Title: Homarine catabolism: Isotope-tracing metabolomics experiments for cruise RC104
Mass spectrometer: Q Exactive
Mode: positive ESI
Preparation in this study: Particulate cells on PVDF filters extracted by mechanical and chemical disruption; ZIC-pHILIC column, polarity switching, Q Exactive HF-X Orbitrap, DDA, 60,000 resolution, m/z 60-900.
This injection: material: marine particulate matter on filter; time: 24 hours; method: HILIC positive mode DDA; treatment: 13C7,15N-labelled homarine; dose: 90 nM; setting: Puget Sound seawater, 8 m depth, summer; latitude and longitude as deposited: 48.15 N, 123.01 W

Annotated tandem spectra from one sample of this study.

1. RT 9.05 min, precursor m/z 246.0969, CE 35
big peaks (over 50%) at m/z 246.097 [C10H16NO6+ (precursor)].
mid-size peaks (10 to 50%) at m/z 152.071 [C8H10NO2+],200.092 [C9H14NO4+].
small peaks (up to 10%) at m/z 100.076 [C5H10NO+],102.852,122.060 [C7H8NO+],124.076 [C7H10NO+],136.076 [C8H10NO+],142.127,146.081 [C6H12NO3+],150.055 [C8H8NO2+],154.050 [C7H8NO3+],154.086 [C8H12NO2+],158.081 [C7H12NO3+],160.886,164.070 [C9H10NO2+],168.066 [C8H10NO3+],169.073,172.060 [C7H10NO4+],180.066 [C9H10NO3+],182.081 [C9H12NO3+],196.060 [C9H10NO4+],198.076 [C9H12NO4+],199.958,200.970,210.076 [C10H12NO4+],217.810,217.823,217.923,222.930,228.086 [C10H14NO5+],231.073 [C9H13NO6+•],240.939.
What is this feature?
Ion C10H16NO6+, likely [M+H]+ of C10H15NO6; structure open. Class: Carboxylic acids and derivatives.
Chance of each structure for C10H15NO6 [M+H]+: Mycosporine glycine, COC1=C(NCC(=O)O)CC(O)(CO)CC1=O, p=0.30 | none of these, p=0.70

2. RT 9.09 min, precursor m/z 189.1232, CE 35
big peaks (over 50%) at m/z 130.050 [C5H8NO3+].
mid-size peaks (10 to 50%) at m/z 60.082 [C3H10N+],189.123 [C8H17N2O3+ (precursor)].
small peaks (up to 10%) at m/z 84.045 [C4H6NO+],85.029 [C4H5O2+],102.055 [C4H8NO2+],165.935,172.097,183.946.
Best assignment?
Composition C8H17N2O3+; not identified further.
Chance of each structure: DIBOA tetrahexose, C[N+](C)(C)C(CCC(N)=O)C(=O)[O-] as [M]+, p=0.30 | C[N+](C)(C)CC(CC(N)=O)C(=O)O as [M]+ (in silico), p=0.04 | none of these, p=0.66

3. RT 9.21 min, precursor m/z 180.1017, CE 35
big peaks (over 50%) at m/z 180.102 [C10H14NO2+ (precursor)].
small peaks (up to 10%) at m/z 56.966,97.992,116.002,121.089 [C8H11N+•],134.012,152.023,162.091 [C10H12NO+].
Which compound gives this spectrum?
Composition C10H14NO2+; not identified further.

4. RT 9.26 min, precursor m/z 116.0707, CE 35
big peaks (over 50%) at m/z 70.066 [C4H8N+].
mid-size peaks (10 to 50%) at m/z 116.071 [C5H10NO2+ (precursor)].
small peaks (up to 10%) at m/z 72.081.
Best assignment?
Composition C5H10NO2+; not identified further. Class: Carboxylic acids and derivatives.
Chance of each structure for C5H9NO2 [M+H]+: Proline, O=C(O)C1CCCN1, p=0.36 | none of these, p=0.64

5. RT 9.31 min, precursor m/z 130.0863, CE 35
big peaks (over 50%) at m/z 56.050 [C3H6N+],84.081 [C5H10N+],130.086 [C6H12NO2+ (precursor)].
mid-size peaks (10 to 50%) at m/z 57.071 [C4H9+],74.097 [C4H12N+],84.045 [C4H6NO+],85.029 [C4H5O2+],112.076 [C6H10NO+].
small peaks (up to 10%) at m/z 71.050 [C4H7O+],113.103.
Which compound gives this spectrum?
Ion C6H12NO2+, likely [M+H]+ of C6H11NO2; structure open. Class: Carboxylic acids and derivatives.

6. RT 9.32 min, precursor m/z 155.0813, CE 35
big peaks (over 50%) at m/z 155.081 [C7H11N2O2+ (precursor)].
small peaks (up to 10%) at m/z 98.985,109.076 [C6H9N2+],110.084,111.092 [C6H11N2+],137.071 [C7H9N2O+].
What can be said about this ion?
Composition C7H11N2O2+; not identified further.
Chance of each structure for C7H10N2O2 [M+H]+: 2-(3,5-dimethylimidazol-4-yl)acetic acid, Cc1ncn(C)c1CC(=O)O, p=0.09 | 2-(2,3-dimethylimidazol-4-yl)acetic acid, Cc1ncc(CC(=O)O)n1C, p=0.03 | none of these, p=0.88

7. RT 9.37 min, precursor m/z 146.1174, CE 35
big peaks (over 50%) at m/z 146.117 [C7H16NO2+ (precursor)].
mid-size peaks (10 to 50%) at m/z 60.082 [C3H10N+],100.076 [C5H10NO+].
small peaks (up to 10%) at m/z 58.066 [C3H8N+],82.066 [C5H8N+],87.045 [C4H7O2+],101.083,102.058,128.071.
Best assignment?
Composition C7H16NO2+; not identified further.
Chance of each structure for C7H16NO2 [M]+: Acetylcholine, CC(=O)OCC[N+](C)(C)C, p=0.40 | Deoxycarnitine, C[N+](C)(C)CCCC(=O)O, p=0.13 | none of these, p=0.47

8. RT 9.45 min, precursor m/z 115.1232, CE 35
big peaks (over 50%) at m/z 70.066 [C4H8N+],72.081 [C4H10N+].
mid-size peaks (10 to 50%) at m/z 55.055 [C4H7+],115.123 [C6H15N2+ (precursor)].
small peaks (up to 10%) at m/z 58.066,59.061,81.070,98.097 [C6H12N+].
Annotation?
Ion C6H15N2+, likely [M+H]+ of C6H14N2; structure open. Class: Organonitrogen compounds.

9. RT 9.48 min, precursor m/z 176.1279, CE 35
big peaks (over 50%) at m/z 88.022,118.087 [C5H12NO2+],119.049,132.102 [C6H14NO2+].
mid-size peaks (10 to 50%) at m/z 58.066 [C3H8N+],60.082 [C3H10N+],61.073,72.081 [C4H10N+],74.889,88.040 [C3H6NO2+],91.055 [C7H7+],96.081 [C6H10N+],102.055 [C4H8NO2+],114.091 [C6H12NO+],149.120,150.027,160.097 [C7H14NO3+].
small peaks (up to 10%) at m/z 67.981.
Which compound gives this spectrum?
Composition C8H18NO3+; not identified further.

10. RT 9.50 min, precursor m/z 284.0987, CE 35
big peaks (over 50%) at m/z 152.057 [C5H6N5O+].
small peaks (up to 10%) at m/z 153.041,217.905.
What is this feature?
Composition C10H14N5O5+; not identified further.
Chance of each structure for C10H13N5O5 [M+H]+: Guanosine, Nc1nc2c(ncn2C2OC(CO)C(O)C2O)c(=O)[nH]1, p=0.36 | Crotonoside, Nc1nc(O)nc2c1ncn2C1OC(CO)C(O)C1O, p=0.05 | none of these, p=0.59

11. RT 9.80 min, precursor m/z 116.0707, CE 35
big peaks (over 50%) at m/z 70.066 [C4H8N+].
mid-size peaks (10 to 50%) at m/z 116.071 [C5H10NO2+ (precursor)].
small peaks (up to 10%) at m/z 74.932.
What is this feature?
Composition C5H10NO2+; not identified further. Class: Carboxylic acids and derivatives.
Chance of each structure for C5H9NO2 [M+H]+: Proline, O=C(O)C1CCCN1, p=0.18 | Allylglycine, C=CCC(N)C(=O)O, p=0.03 | none of these, p=0.79

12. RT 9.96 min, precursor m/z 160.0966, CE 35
big peaks (over 50%) at m/z 160.097 [C7H14NO3+ (precursor)].
small peaks (up to 10%) at m/z 60.081 [C3H10N+],88.076 [C4H10NO+],95.050 [C6H7O+],100.076 [C5H10NO+],101.060 [C5H9O2+],105.045,142.996.
Identity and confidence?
Composition C7H14NO3+; not identified further.
Chance of each structure for C7H13NO3 [M+H]+: C2:0 N-Acyl 5-aminovaleric acid, CC(=O)NCCCCC(=O)O, p=0.17 | none of these, p=0.83
